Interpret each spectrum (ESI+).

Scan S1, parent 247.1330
83.0498 : 1.00 = C5H7O+; 55.0551 : 0.68 = C4H7+; 147.0805 : 0.25 = C10H11O+; 119.0857 : 0.11 = C9H11+; 88.0763 : 0.04; 70.0659 : 0.03
What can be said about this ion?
Ion formula C15H19O3+; adduct and structure open. Estimated probability 1.00. Energy setting: 27.5.
Ranked candidates for C15H20O4 [M+H-H2O]+: CC=C(C)C(=O)OCC(C)(O)c1ccc(C)cc1O 0.10; none of these 0.90

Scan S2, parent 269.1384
145.1012 : 1.00 = C11H13+; 163.1121 : 0.78 = C11H15O+; 215.1069 : 0.77 = C14H15O2+ (3 H2O lost); 187.1123 : 0.72 = C13H15O+ (CH6O4 lost); 205.1225 : 0.62 = C13H17O2+ (CH2O2 + H2O lost); 105.0703 : 0.61 = C8H9+; 93.0703 : 0.58 = C7H9+; 125.0599 : 0.54 = C7H9O2+; 81.0704 : 0.48 = C6H9+; 173.0962 : 0.44 = C12H13O+ (C2H8O4 lost); 97.0652 : 0.43 = C6H9O+; 121.0649 : 0.41 = C8H9O+; 107.0858 : 0.38 = C8H11+; 159.1168 : 0.35 = C12H15+; 83.0498 : 0.35 = C5H7O+; 79.0549 : 0.34 = C6H7+; 269.1358 : 0.32 = C14H21O5+ precursor; 109.0649 : 0.32 = C7H9O+; 157.0858 : 0.28 = C8H13O3+; 95.0497 : 0.28 = C6H7O+; 131.0859 : 0.26 = C10H11+; 91.0547 : 0.26 = C7H7+; 67.0549 : 0.25 = C5H7+; 127.0754 : 0.24 = C7H11O2+; 69.0705 : 0.24 = C5H9+; 233.1161 : 0.23; 139.0753 : 0.22 = C8H11O2+; 119.0495 : 0.21 = C8H7O+; 85.0652 : 0.19 = C5H9O+; 117.0703 : 0.19 = C9H9+; 107.0497 : 0.18 = C7H7O+; 55.0552 : 0.18 = C4H7+; 191.1067 : 0.17 = C12H15O2+ (C2H6O3 lost); 135.1171 : 0.16 = C10H15+; 197.0958 : 0.16 = C14H13O+ (H8O4 lost); 147.1165 : 0.14 = C11H15+
What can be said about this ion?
Ion formula C14H21O5+; adduct and structure open. Estimated probability 1.00. Energy setting: 27.5.

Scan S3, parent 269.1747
81.0705 : 1.00 = C6H9+; 67.0550 : 0.83 = C5H7+; 93.0704 : 0.80 = C7H9+; 269.1748 : 0.73 = C15H25O4+ precursor; 149.1325 : 0.56 = C11H17+; 79.0549 : 0.46 = C6H7+; 57.0344 : 0.38 = C3H5O+; 107.0860 : 0.37 = C8H11+; 69.0707 : 0.32 = C5H9+; 121.1015 : 0.28 = C9H13+; 95.0860 : 0.26 = C7H11+; 55.0551 : 0.26 = C4H7+; 159.1169 : 0.25 = C12H15+; 91.0548 : 0.22 = C7H7+; 195.1379 : 0.18 = C12H19O2+ (C3H6O2 lost); 83.0862 : 0.17 = C6H11+; 97.0652 : 0.16 = C6H9O+; 177.1275 : 0.15 = C12H17O+ (C3H8O3 lost); 135.1169 : 0.11 = C10H15+; 117.0701 : 0.11 = C9H9+; 111.0807 : 0.10 = C7H11O+; 133.1013 : 0.09 = C10H13+; 105.0701 : 0.09 = C8H9+; 131.0856 : 0.09 = C10H11+; 83.0497 : 0.09 = C5H7O+; 95.0498 : 0.09 = C6H7O+; 85.0653 : 0.08 = C5H9O+; 71.0501 : 0.06 = C4H7O+; 109.1016 : 0.05 = C8H13+; 99.0809 : 0.04 = C6H11O+; 119.0858 : 0.04 = C9H11+; 55.0187 : 0.04 = C3H3O+; 139.1116 : 0.04; 57.0707 : 0.03; 109.0654 : 0.03; 104.9926 : 0.03
Which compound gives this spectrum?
Ion formula C15H25O4+; adduct and structure open. Estimated probability 1.00. Energy setting: 27.5.

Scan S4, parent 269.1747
81.0706 : 1.00 = C6H9+; 67.0550 : 0.79 = C5H7+; 93.0704 : 0.75 = C7H9+; 269.1747 : 0.65 = C15H25O4+ precursor; 149.1325 : 0.59 = C11H17+; 79.0549 : 0.46 = C6H7+; 107.0860 : 0.38 = C8H11+; 57.0344 : 0.35 = C3H5O+; 69.0707 : 0.31 = C5H9+; 95.0861 : 0.28 = C7H11+; 159.1170 : 0.23 = C12H15+; 121.1014 : 0.23 = C9H13+; 91.0547 : 0.21 = C7H7+; 83.0862 : 0.20 = C6H11+; 195.1380 : 0.19 = C12H19O2+ (C3H6O2 lost); 55.0551 : 0.18 = C4H7+; 97.0654 : 0.16 = C6H9O+; 83.0498 : 0.11 = C5H7O+; 177.1272 : 0.11 = C12H17O+ (C3H8O3 lost); 111.0808 : 0.10 = C7H11O+; 133.1012 : 0.10 = C10H13+; 135.1170 : 0.09 = C10H15+; 105.0703 : 0.09 = C8H9+; 131.0857 : 0.08 = C10H11+; 117.0702 : 0.08 = C9H9+; 71.0499 : 0.08 = C4H7O+; 85.0653 : 0.06 = C5H9O+; 95.0499 : 0.06 = C6H7O+; 99.0809 : 0.05 = C6H11O+; 109.1015 : 0.05 = C8H13+; 57.0706 : 0.04; 55.0186 : 0.03; 139.1116 : 0.03
Identity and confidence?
Ion formula C15H25O4+; adduct and structure open. Estimated probability 1.00. Energy setting: 27.5.

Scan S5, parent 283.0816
121.0288 : 1.00 = C7H5O2+; 139.0391 : 0.09 = C7H7O3+; 95.0498 : 0.07; 81.0342 : 0.06 = C5H5O+; 85.0291 : 0.06 = C4H5O2+; 69.0343 : 0.05 = C4H5O+
Annotation?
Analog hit: Glucopyranose, 1-O-[(2E)-3-(2-hydroxyphenyl)-1-oxo-2-propen-1-yl]- | O=C(C=Cc1ccccc1O)OC1OC(CO)C(O)C(O)C1O | [M+H-H2O]+ | delta -26.0157 | -C2H2. That gives C13H15O7+. Treat the relationship as a lead only. Energy setting: 27.5.

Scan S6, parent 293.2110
107.0859 : 1.00 = C8H11+; 275.2007 : 0.85 = C18H27O2+ (H2O lost); 79.0549 : 0.56 = C6H7+; 105.0703 : 0.34 = C8H9+; 55.0551 : 0.29 = C4H7+; 91.0548 : 0.27 = C7H7+; 67.0551 : 0.27 = C5H7+; 81.0706 : 0.25 = C6H9+; 93.0704 : 0.22 = C7H9+; 69.0707 : 0.19 = C5H9+; 97.1017 : 0.19 = C7H13+; 125.0963 : 0.19 = C8H13O+; 133.1014 : 0.19 = C10H13+; 189.1124 : 0.17; 149.0962 : 0.17 = C10H13O+; 95.0860 : 0.16 = C7H11+; 119.0859 : 0.16 = C9H11+; 97.0653 : 0.16 = C6H9O+; 83.0862 : 0.15 = C6H11+; 293.2108 : 0.14 = C18H29O3+ precursor; 55.0187 : 0.13 = C3H3O+; 147.1168 : 0.12 = C11H15+; 145.1015 : 0.12 = C11H13+; 257.1902 : 0.11 = C18H25O+ (2 H2O lost); 109.1016 : 0.09 = C8H13+; 131.0858 : 0.09 = C10H11+; 107.0495 : 0.09 = C7H7O+; 121.1013 : 0.09 = C9H13+; 159.1170 : 0.07 = C12H15+; 109.0652 : 0.07 = C7H9O+; 95.0498 : 0.07 = C6H7O+; 135.1169 : 0.07 = C10H15+; 81.0343 : 0.06 = C5H5O+; 117.0700 : 0.06 = C9H9+; 135.0808 : 0.05 = C9H11O+; 163.1120 : 0.05 = C11H15O+
Which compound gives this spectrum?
Ion formula C18H29O3+; adduct and structure open. Estimated probability 0.99. Energy setting: 27.5.

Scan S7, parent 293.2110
81.0705 : 1.00 = C6H9+; 275.2006 : 0.57 = C18H27O2+ (H2O lost); 67.0550 : 0.49 = C5H7+; 293.2106 : 0.40 = C18H29O3+ precursor; 137.0597 : 0.36 = C8H9O2+; 79.0549 : 0.36 = C6H7+; 105.0703 : 0.34 = C8H9+; 69.0707 : 0.34 = C5H9+; 91.0548 : 0.32 = C7H7+; 95.0860 : 0.30 = C7H11+; 119.0858 : 0.28 = C9H11+; 93.0704 : 0.27 = C7H9+; 109.0651 : 0.26 = C7H9O+; 55.0551 : 0.25 = C4H7+; 95.0496 : 0.22 = C6H7O+; 107.0859 : 0.22 = C8H11+; 123.0806 : 0.20 = C8H11O+; 133.1012 : 0.20 = C10H13+; 147.1169 : 0.19 = C11H15+; 121.1014 : 0.16 = C9H13+; 109.1015 : 0.11 = C8H13+; 83.0862 : 0.11 = C6H11+; 145.1009 : 0.11 = C11H13+; 131.0856 : 0.10 = C10H11+; 149.0963 : 0.10 = C10H13O+; 97.0653 : 0.09 = C6H9O+; 123.1169 : 0.09 = C9H15+; 81.0343 : 0.08 = C5H5O+; 111.0807 : 0.08 = C7H11O+; 83.0498 : 0.08 = C5H7O+; 159.1169 : 0.08 = C12H15+; 137.0963 : 0.07 = C9H13O+; 107.0495 : 0.07 = C7H7O+; 117.0700 : 0.07 = C9H9+; 135.0807 : 0.07 = C9H11O+; 145.0649 : 0.06 = C10H9O+
Best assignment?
Ion formula C18H29O3+; adduct and structure open. Class: Fatty Acyls. Estimated probability 1.00. Energy setting: 27.5.

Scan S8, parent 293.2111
275.2004 : 1.00 = C18H27O2+ (H2O lost); 93.0705 : 0.65 = C7H9+; 219.1744 : 0.53 = C15H23O+ (C3H6O2 lost); 79.0549 : 0.50 = C6H7+; 105.0703 : 0.49 = C8H9+; 233.1173 : 0.47; 91.0548 : 0.42 = C7H7+; 119.0857 : 0.41 = C9H11+; 81.0706 : 0.36 = C6H9+; 177.0547 : 0.36; 107.0860 : 0.34 = C8H11+; 221.1537 : 0.30 = C14H21O2+ (C4H8O lost); 95.0861 : 0.29 = C7H11+; 67.0550 : 0.29 = C5H7+; 178.0625 : 0.28; 203.1432 : 0.28 = C14H19O+ (C4H10O2 lost); 57.0344 : 0.26 = C3H5O+; 185.1325 : 0.24; 133.1013 : 0.22 = C10H13+; 257.1899 : 0.21 = C18H25O+ (2 H2O lost); 131.0856 : 0.20 = C10H11+; 159.1170 : 0.19 = C12H15+; 55.0551 : 0.18 = C4H7+; 145.1014 : 0.18 = C11H13+; 147.1169 : 0.17 = C11H15+; 117.0701 : 0.15 = C9H9+; 121.1016 : 0.14 = C9H13+; 161.1327 : 0.12 = C12H17+; 83.0861 : 0.11 = C6H11+; 109.0651 : 0.11 = C7H9O+; 69.0707 : 0.10 = C5H9+; 95.0499 : 0.10 = C6H7O+; 109.1015 : 0.09 = C8H13+; 239.1795 : 0.09 = C18H23+ (3 H2O lost); 149.0962 : 0.09 = C10H13O+; 293.2102 : 0.09 = C18H29O3+ precursor
Annotation?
Ion formula C18H29O3+; adduct and structure open. Estimated probability 1.00. Energy setting: 27.5.

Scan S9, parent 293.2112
97.0653 : 1.00 = C6H9O+; 275.2004 : 0.62 = C18H27O2+ (H2O lost); 55.0187 : 0.60 = C3H3O+; 79.0549 : 0.34 = C6H7+; 149.0960 : 0.31 = C10H13O+; 81.0705 : 0.28 = C6H9+; 67.0550 : 0.27 = C5H7+; 55.0552 : 0.23 = C4H7+; 93.0705 : 0.22 = C7H9+; 107.0860 : 0.21 = C8H11+; 107.0495 : 0.20 = C7H7O+; 91.0548 : 0.18 = C7H7+; 105.0703 : 0.18 = C8H9+; 69.0708 : 0.16 = C5H9+; 237.1123 : 0.15; 95.0860 : 0.14 = C7H11+; 133.1013 : 0.13 = C10H13+; 83.0499 : 0.12 = C5H7O+; 119.0859 : 0.12 = C9H11+; 95.0499 : 0.10 = C6H7O+; 121.1015 : 0.10 = C9H13+; 179.1428 : 0.10 = C12H19O+; 97.1017 : 0.09 = C7H13+; 109.1017 : 0.09 = C8H13+; 57.0707 : 0.09 = C4H9+; 209.1174 : 0.08 = C12H17O3+ (C6H12 lost); 125.0962 : 0.08 = C8H13O+; 257.1906 : 0.08 = C18H25O+ (2 H2O lost); 131.0853 : 0.07 = C10H11+; 109.0652 : 0.07 = C7H9O+; 163.1118 : 0.06 = C11H15O+; 83.0862 : 0.06 = C6H11+; 117.0701 : 0.06 = C9H9+; 247.2055 : 0.06 = C17H27O+ (CH2O2 lost); 135.0808 : 0.05 = C9H11O+; 121.0651 : 0.05 = C8H9O+
Best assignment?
Ion formula C18H29O3+; adduct and structure open. Estimated probability 1.00. Energy setting: 27.5.

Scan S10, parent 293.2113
275.2006 : 1.00 = C18H27O2+ (H2O lost); 81.0705 : 0.57 = C6H9+; 107.0859 : 0.46 = C8H11+; 67.0551 : 0.41 = C5H7+; 79.0549 : 0.38 = C6H7+; 105.0703 : 0.35 = C8H9+; 293.2105 : 0.32 = C18H29O3+ precursor; 91.0548 : 0.28 = C7H7+; 95.0860 : 0.28 = C7H11+; 93.0704 : 0.26 = C7H9+; 133.1013 : 0.25 = C10H13+; 55.0551 : 0.25 = C4H7+; 119.0858 : 0.23 = C9H11+; 69.0707 : 0.22 = C5H9+; 149.0961 : 0.18 = C10H13O+; 121.1014 : 0.17 = C9H13+; 257.1898 : 0.16 = C18H25O+ (2 H2O lost); 147.1168 : 0.15 = C11H15+; 97.0653 : 0.15 = C6H9O+; 109.0652 : 0.15 = C7H9O+; 131.0856 : 0.14 = C10H11+; 109.1017 : 0.13 = C8H13+; 145.1014 : 0.13 = C11H13+; 95.0498 : 0.12 = C6H7O+; 125.0963 : 0.12 = C8H13O+; 97.1018 : 0.12 = C7H13+; 83.0862 : 0.11 = C6H11+; 159.1172 : 0.11 = C12H15+; 163.1115 : 0.10 = C11H15O+; 55.0187 : 0.10 = C3H3O+; 107.0496 : 0.10 = C7H7O+; 117.0701 : 0.09 = C9H9+; 151.1116 : 0.07 = C10H15O+; 173.1325 : 0.07 = C13H17+; 135.1169 : 0.07 = C10H15+; 137.0960 : 0.07 = C9H13O+
What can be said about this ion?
Ion formula C18H29O3+; adduct and structure open. Class: Fatty Acyls. Estimated probability 1.00. Energy setting: 27.5.

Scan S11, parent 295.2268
277.2161 : 1.00 = C18H29O2+ (H2O lost); 81.0342 : 0.49 = C5H5O+; 81.0706 : 0.46 = C6H9+; 67.0550 : 0.42 = C5H7+; 69.0707 : 0.39 = C5H9+; 79.0549 : 0.36 = C6H7+; 93.0705 : 0.34 = C7H9+; 95.0498 : 0.28 = C6H7O+; 55.0551 : 0.25 = C4H7+; 151.1119 : 0.24 = C10H15O+; 107.0857 : 0.23 = C8H11+; 105.0704 : 0.19 = C8H9+; 95.0861 : 0.17 = C7H11+; 91.0548 : 0.16 = C7H7+; 161.1323 : 0.16 = C12H17+; 121.1014 : 0.15 = C9H13+; 133.1015 : 0.15 = C10H13+; 53.0395 : 0.13 = C4H5+; 147.1170 : 0.12 = C11H15+; 149.1324 : 0.11 = C11H17+; 135.1168 : 0.11 = C10H15+; 83.0862 : 0.10 = C6H11+; 241.1953 : 0.10 = C18H25+ (3 H2O lost); 119.0860 : 0.10 = C9H11+; 109.1016 : 0.10 = C8H13+; 83.0499 : 0.08 = C5H7O+; 57.0708 : 0.07 = C4H9+; 97.1016 : 0.07 = C7H13+; 109.0655 : 0.07 = C7H9O+; 104.9927 : 0.06; 55.0187 : 0.06 = C3H3O+; 125.0964 : 0.06 = C8H13O+; 259.2062 : 0.06 = C18H27O+ (2 H2O lost); 233.2268 : 0.06 = C17H29+ (CH2O3 lost); 175.1480 : 0.05 = C13H19+; 277.1854 : 0.05
Annotation?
Ion formula C18H31O3+; adduct and structure open. Estimated probability 1.00. Energy setting: 27.5.

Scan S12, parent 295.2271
277.2163 : 1.00 = C18H29O2+ (H2O lost); 81.0706 : 0.76 = C6H9+; 67.0551 : 0.66 = C5H7+; 295.2270 : 0.58 = C18H31O3+ precursor; 55.0551 : 0.46 = C4H7+; 95.0861 : 0.43 = C7H11+; 111.0809 : 0.40 = C7H11O+; 93.0705 : 0.39 = C7H9+; 79.0550 : 0.36 = C6H7+; 83.0863 : 0.33 = C6H11+; 55.0188 : 0.33 = C3H3O+; 91.0549 : 0.30 = C7H7+; 107.0861 : 0.29 = C8H11+; 165.1276 : 0.29 = C11H17O+; 105.0704 : 0.27 = C8H9+; 69.0707 : 0.26 = C5H9+; 147.1171 : 0.25 = C11H15+; 133.1013 : 0.25 = C10H13+; 151.1120 : 0.24 = C10H15O+; 99.0811 : 0.22 = C6H11O+; 109.1015 : 0.20 = C8H13+; 71.0863 : 0.19 = C5H11+; 259.2057 : 0.19 = C18H27O+ (2 H2O lost); 119.0859 : 0.18 = C9H11+; 121.1016 : 0.18 = C9H13+; 95.0499 : 0.18 = C6H7O+; 113.0967 : 0.18 = C7H13O+; 97.0653 : 0.17 = C6H9O+; 81.0342 : 0.16 = C5H5O+; 83.0499 : 0.16 = C5H7O+; 135.1168 : 0.15 = C10H15+; 97.1016 : 0.15 = C7H13+; 149.1327 : 0.15 = C11H17+; 125.0963 : 0.14 = C8H13O+; 85.1019 : 0.13 = C6H13+; 179.1439 : 0.12 = C12H19O+
Annotation?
Ion formula C18H31O3+; adduct and structure open. Estimated probability 1.00. Energy setting: 27.5.

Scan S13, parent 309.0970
147.0441 : 1.00 = C9H7O2+; 119.0494 : 0.26 = C8H7O+; 91.0548 : 0.10 = C7H7+; 291.0863 : 0.09 = C15H15O6+ (H2O lost); 81.0342 : 0.09 = C5H5O+; 69.0343 : 0.04 = C4H5O+; 85.0290 : 0.04 = C4H5O2+; 165.0548 : 0.04; 109.0288 : 0.03
Identity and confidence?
Ion formula C15H17O7+; adduct and structure open. Class: Cinnamic acids and derivatives. Estimated probability 1.00. Energy setting: 27.5.

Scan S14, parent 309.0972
147.0442 : 1.00 = C9H7O2+; 119.0495 : 0.25 = C8H7O+; 291.0864 : 0.12 = C15H15O6+ (H2O lost); 81.0342 : 0.10 = C5H5O+; 91.0549 : 0.09 = C7H7+; 85.0291 : 0.05 = C4H5O2+; 109.0288 : 0.05 = C6H5O2+; 165.0550 : 0.04 = C9H9O3+; 69.0343 : 0.04 = C4H5O+
Identity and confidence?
Ion formula C15H17O7+; adduct and structure open. Class: Cinnamic acids and derivatives. Estimated probability 1.00. Energy setting: 27.5.

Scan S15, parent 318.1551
156.1021 : 1.00 = C8H14NO2+; 138.0915 : 0.20 = C8H12NO+; 126.0918 : 0.08 = C7H12NO+; 85.0291 : 0.07 = C4H5O2+; 121.0651 : 0.06 = C8H9O+; 110.0605 : 0.06 = C6H8NO+; 96.0449 : 0.04; 69.0343 : 0.03; 110.0969 : 0.03
Identity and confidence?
Likely formula C14H23NO7 ([M+H]+, ion C14H24NO7+). Estimated probability 0.98. Energy setting: 27.5.

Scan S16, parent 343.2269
95.0861 : 1.00 = C7H11+; 105.0703 : 0.94 = C8H9+; 343.2268 : 0.78 = C22H31O3+ precursor; 145.1012 : 0.78 = C11H13+; 93.0705 : 0.77 = C7H9+; 107.0859 : 0.64 = C8H11+; 95.0497 : 0.57 = C6H7O+; 151.0755 : 0.52 = C9H11O2+; 163.1118 : 0.44 = C11H15O+; 91.0548 : 0.40 = C7H7+; 67.0550 : 0.33 = C5H7+; 81.0705 : 0.31 = C6H9+; 123.0808 : 0.31 = C8H11O+; 117.0703 : 0.30 = C9H9+; 79.0549 : 0.28 = C6H7+; 119.0858 : 0.26 = C9H11+; 135.0806 : 0.25 = C9H11O+; 55.0551 : 0.23 = C4H7+; 130.0779 : 0.22 = C10H10+•; 121.0652 : 0.20 = C8H9O+; 121.1013 : 0.20 = C9H13+; 109.0653 : 0.19 = C7H9O+; 71.0499 : 0.19 = C4H7O+; 97.0652 : 0.18 = C6H9O+; 133.1014 : 0.18 = C10H13+; 221.1539 : 0.18 = C14H21O2+; 147.0806 : 0.17 = C10H11O+; 131.0859 : 0.14 = C10H11+; 135.1170 : 0.12 = C10H15+; 143.0855 : 0.12 = C11H11+; 165.0911 : 0.12 = C10H13O2+; 157.1015 : 0.12 = C12H13+; 55.0187 : 0.10 = C3H3O+; 240.2329 : 0.10; 147.1169 : 0.09 = C11H15+; 57.0707 : 0.09 = C4H9+
What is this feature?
Ion formula C22H31O3+; adduct and structure open. Estimated probability 1.00. Energy setting: 27.5.

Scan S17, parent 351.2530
351.2527 : 1.00 = C21H35O4+ precursor; 109.0652 : 0.49 = C7H9O+; 289.2162 : 0.44 = C19H29O2+ (C2H6O2 lost); 165.1275 : 0.21 = C11H17O+; 81.0705 : 0.21 = C6H9+; 95.0860 : 0.18 = C7H11+; 93.0704 : 0.17 = C7H9+; 67.0550 : 0.14 = C5H7+; 69.0707 : 0.13 = C5H9+; 55.0551 : 0.10 = C4H7+; 79.0549 : 0.10 = C6H7+; 121.0650 : 0.10 = C8H9O+; 55.0187 : 0.10 = C3H3O+; 95.0497 : 0.10 = C6H7O+; 107.0860 : 0.10 = C8H11+; 105.0702 : 0.10 = C8H9+; 163.1119 : 0.09 = C11H15O+; 91.0548 : 0.08 = C7H7+; 97.0653 : 0.08 = C6H9O+; 119.0858 : 0.07 = C9H11+; 121.1012 : 0.07 = C9H13+; 71.0862 : 0.07 = C5H11+; 295.1906 : 0.06 = C17H27O4+ (C4H8 lost); 133.1010 : 0.06 = C10H13+; 135.0801 : 0.06 = C9H11O+; 57.0708 : 0.06 = C4H9+; 145.1010 : 0.05 = C11H13+; 261.2214 : 0.05 = C18H29O+ (C3H6O3 lost); 109.1014 : 0.05 = C8H13+; 131.0860 : 0.05 = C10H11+; 147.1169 : 0.05 = C11H15+; 151.0965 : 0.05 = C6H15O4+; 173.1322 : 0.04 = C13H17+; 89.0603 : 0.04; 123.0808 : 0.04 = C8H11O+; 191.1429 : 0.04 = C13H19O+
What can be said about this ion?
Ion formula C21H35O4+; adduct and structure open. Estimated probability 0.99. Energy setting: 27.5.

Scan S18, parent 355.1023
163.0390 : 1.00 = C9H7O3+; 135.0442 : 0.20 = C8H7O2+; 145.0285 : 0.12 = C9H5O2+; 117.0338 : 0.11 = C8H5O+; 89.0392 : 0.07 = C7H5+
Which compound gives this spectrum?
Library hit: Chlorogenic Acid; C16H18O9; [M+H]+; O=C(C=Cc1ccc(O)c(O)c1)OC1CC(O)(C(=O)O)CC(O)C1O. Could also be Cryptochlorogenic acid (O=C(C=Cc1ccc(O)c(O)c1)OC1C(O)CC(O)(C(=O)O)CC1O). Compound class: Organooxygen compounds. Energy setting: 27.5.

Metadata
Study organism: Bergenia purpurascens
MS platform: Q Exactive
Project: Reference metabolome of Bergenia purpurascens, several tissues, redundant spectra removed
